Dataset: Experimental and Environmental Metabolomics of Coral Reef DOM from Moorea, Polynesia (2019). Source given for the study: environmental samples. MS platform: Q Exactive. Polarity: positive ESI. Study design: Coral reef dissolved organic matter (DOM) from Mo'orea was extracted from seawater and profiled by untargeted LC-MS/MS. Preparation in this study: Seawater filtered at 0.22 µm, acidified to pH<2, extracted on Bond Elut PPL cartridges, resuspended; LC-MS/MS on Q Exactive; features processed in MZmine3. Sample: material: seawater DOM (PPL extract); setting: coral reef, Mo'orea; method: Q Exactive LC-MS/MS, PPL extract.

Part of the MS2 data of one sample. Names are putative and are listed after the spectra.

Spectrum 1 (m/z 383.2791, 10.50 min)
348.090 20
277.217 6 C18H29O2+
271.154 68 C14H23O5+
233.190 9 C16H25O+
220.178 20
209.117 13 C12H17O3+
177.112 6
165.091 55 C10H13O2+
150.136 6
147.080 9 C10H11O+
133.086 29
121.065 100 C8H9O+
93.070 15 C7H9+
89.060 60
Spectrum 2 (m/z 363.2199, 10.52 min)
195.032 3
177.022 19 C6H9O4S+
105.000 100 C3H5O2S+
85.101 26 C6H13+
77.006 4
Spectrum 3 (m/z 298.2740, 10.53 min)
298.276 54 precursor
263.237 49 C18H31O+
253.253 24 C17H33O+
245.227 56 C18H29+
141.127 77 C9H17O+
133.101 30 C10H13+
123.117 55 C9H15+
111.117 40 C8H15+
109.101 47 C8H13+
107.086 30 C8H11+
97.101 74 C7H13+
95.086 61 C7H11+
83.086 67 C6H11+
81.070 100 C6H9+
Spectrum 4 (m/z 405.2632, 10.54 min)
405.262 33 precursor
167.034 9 C8H7O4+
149.096 6 C10H13O+
149.023 100 C8H5O3+
147.117 6 C11H15+
133.101 6 C10H13+
127.112 21 C8H15O+
121.101 7 C9H13+
119.086 6 C9H11+
109.101 28 C8H13+
107.086 9 C8H11+
95.086 9 C7H11+
83.086 7 C6H11+
81.070 9 C6H9+
Spectrum 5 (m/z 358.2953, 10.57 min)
229.145 14 C12H21O4+
173.117 89 C9H17O3+
172.133 100 C9H18NO2+
156.138 29 C9H18NO+
155.107 67 C9H15O2+
154.123 66 C9H16NO+
139.112 20 C9H15O+
121.101 13 C9H13+
119.086 15 C9H11+
109.101 97 C8H13+
105.034 13 C7H5O+
95.086 31 C7H11+
81.070 23 C6H9+
75.044 25 C3H7O2+
Spectrum 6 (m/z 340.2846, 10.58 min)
323.258 5 C20H35O3+
305.248 10 C20H33O2+
295.208 9
287.236 5 C20H31O+
219.175 4
161.133 5 C12H17+
158.118 86 C8H16NO2+
140.107 100 C8H14NO+
123.080 7 C8H11O+
109.101 6 C8H13+
107.085 5 C8H11+
97.101 16 C7H13+
95.086 32 C7H11+
81.070 6 C6H9+
Spectrum 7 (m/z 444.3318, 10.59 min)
427.305 25 C24H43O6+
315.180 91 C16H27O6+
255.196 49 C15H27O3+
237.185 100 C15H25O2+
219.175 25 C15H23O+
209.117 22 C12H17O3+
165.091 52 C10H13O2+
135.117 63 C10H15+
133.086 54
121.101 28 C9H13+
121.065 74 C8H9O+
113.096 24 C7H13O+
93.070 32 C7H9+
89.060 74
Spectrum 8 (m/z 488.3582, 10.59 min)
471.332 34 C26H47O7+
359.207 69 C18H31O7+
277.216 36
233.190 27 C16H25O+
209.117 21 C12H17O3+
177.113 16
165.091 52 C10H13O2+
154.123 23 C9H16NO+
147.080 23 C10H11O+
133.086 66
121.065 70 C8H9O+
95.086 15 C7H11+
93.070 17 C7H9+
89.060 100
Spectrum 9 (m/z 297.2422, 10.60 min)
280.128 22
279.232 100 C18H31O2+
261.222 28 C18H29O+
161.133 18 C12H17+
135.117 29 C10H15+
123.117 13 C9H15+
121.101 42 C9H13+
109.101 27 C8H13+
107.086 19 C8H11+
97.065 17 C6H9O+
95.086 43 C7H11+
93.070 16 C7H9+
83.086 14 C6H11+
81.070 32 C6H9+
Spectrum 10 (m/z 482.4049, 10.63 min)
482.405 19 precursor
437.348 22 C23H49O7+
287.258 7
273.243 9
229.216 34 C14H29O2+
191.128 4 C9H19O4+
177.112 5
141.164 4 C10H21+
133.086 22
131.107 21 C7H15O2+
89.060 100
87.044 6 C4H7O2+
85.101 32 C6H13+
83.086 4 C6H11+
Spectrum 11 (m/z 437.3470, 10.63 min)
229.216 6 C14H29O2+
177.112 4
141.164 2
140.107 2
133.086 12 C6H13O3+
131.107 10 C7H15O2+
117.091 3
99.117 3
97.101 2
89.060 100 C4H9O2+
87.044 8 C4H7O2+
85.101 39 C6H13+
83.086 6 C6H11+
Spectrum 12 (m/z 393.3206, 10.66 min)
243.232 6 C15H31O2+
185.190 6 C12H25O+
151.096 6 C6H15O4+
141.164 9 C10H21+
133.086 29
131.107 5 C7H15O2+
117.091 5 C6H13O2+
103.075 11 C5H11O2+
99.117 9 C7H15+
89.060 93
87.081 14 C5H11O+
87.044 9 C4H7O2+
85.101 100 C6H13+
83.086 11 C6H11+

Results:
1 (383.2791): Ion formula C22H39O5+; adduct and structure open. May be an in-source fragment.
2 (363.2199): Ion C18H35O5S+, likely [M+H]+ of C18H34O5S; structure open. Likely class: Carboxylic acids and derivatives.
Structure candidates for C18H34O5S [M+H]+, most likely first: CCCCCCCCCCCCOC(=O)CCS(=O)CCC(=O)O (in silico) (0.12); other (0.88)
3 (298.2740): Ion formula C18H36NO2+; adduct and structure open. Likely class: Fatty Acyls.
4 (405.2632): Ion C24H37O5+, likely [M+H]+ of C24H36O5; structure open. Likely class: Benzene and substituted derivatives.
Structure candidates for C24H36O5 [M+H]+, most likely first: 2-O-octanoyl 1-O-octyl benzene-1,2-dicarboxylate, CCCCCCCCOC(=O)c1ccccc1C(=O)OC(=O)CCCCCCC (0.07); CCCCC(CC)COC(=O)c1ccccc1C(=O)OCC(CC)CCC(C)=O (in silico) (0.05); CCCCCCCCOC(=O)c1ccccc1C(=O)OCCCCCCCC=O (in silico) (0.03); other (0.85)
5 (358.2953): Ion formula C20H40NO4+; adduct and structure open.
6 (340.2846): Ion formula C20H38NO3+; adduct and structure open.
7 (444.3318): Ion C24H46NO6+, likely [M+NH4]+ of C24H42O6; structure open.
8 (488.3582): Ion formula C26H50NO7+; adduct and structure open. Likely class: Benzene and substituted derivatives.
9 (297.2422): Ion formula C18H33O3+; adduct and structure open.
10 (482.4049): Ion C25H56NO7+, likely [M+NH4]+ of C25H52O7; structure open. Likely class: Organooxygen compounds.
11 (437.3470): Ion formula C23H49O7+; adduct and structure open. Likely class: Organooxygen compounds.
12 (393.3206): Ion C21H45O6+, likely [M+H]+ of C21H44O6; structure open. Likely class: Organooxygen compounds.
